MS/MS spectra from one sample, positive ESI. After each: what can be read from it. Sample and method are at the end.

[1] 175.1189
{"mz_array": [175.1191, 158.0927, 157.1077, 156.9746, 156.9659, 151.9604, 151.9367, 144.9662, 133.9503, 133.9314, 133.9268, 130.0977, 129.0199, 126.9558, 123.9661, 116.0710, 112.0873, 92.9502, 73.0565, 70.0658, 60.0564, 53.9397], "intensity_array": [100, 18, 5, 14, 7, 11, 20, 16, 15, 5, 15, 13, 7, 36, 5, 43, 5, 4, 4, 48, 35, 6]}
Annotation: C6H15N4O2+; most likely C6H14N4O2 as [M+H]+. No structure assigned. Class: Carboxylic acids and derivatives. (p = 0.99). Retention 2.8 min.
Assigned peaks: 70.0658 C4H8N+ | 112.0873 C5H10N3+ | 116.0710 C5H10NO2+ | 130.0977 C5H12N3O+ | 158.0927 C6H12N3O2+ | 175.1191 C6H15N4O2+ (precursor)
Possible structures for C6H14N4O2 [M+H]+ (probability): Arginine, NC(N)=NCCCC(N)C(=O)O 36% | not listed 64%

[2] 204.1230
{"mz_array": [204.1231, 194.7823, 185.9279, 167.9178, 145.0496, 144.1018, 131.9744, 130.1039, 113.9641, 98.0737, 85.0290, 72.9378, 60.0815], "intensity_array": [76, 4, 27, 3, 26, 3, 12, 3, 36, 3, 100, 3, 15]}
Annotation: The ion is C9H18NO4+. (p = 1.00). Retention 3.4 min.
Assigned peaks: 60.0815 C3H10N+ | 85.0290 C4H5O2+ | 145.0496 C6H9O4+ | 204.1231 C9H18NO4+ (precursor)

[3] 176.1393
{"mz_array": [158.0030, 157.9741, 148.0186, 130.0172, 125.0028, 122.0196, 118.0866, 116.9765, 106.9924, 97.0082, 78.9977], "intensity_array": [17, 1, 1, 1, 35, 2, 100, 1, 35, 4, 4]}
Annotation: The ion is C7H18N3O2+. This ion alone may not settle the call. (p = 0.96). Retention 3.5 min.
Assigned peaks: 118.0866 C5H12NO2+

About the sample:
Acquired on: Q Exactive
Method: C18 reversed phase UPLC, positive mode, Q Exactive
Run type: blank
Data set: Massive Cotton pos gutcontent faeces
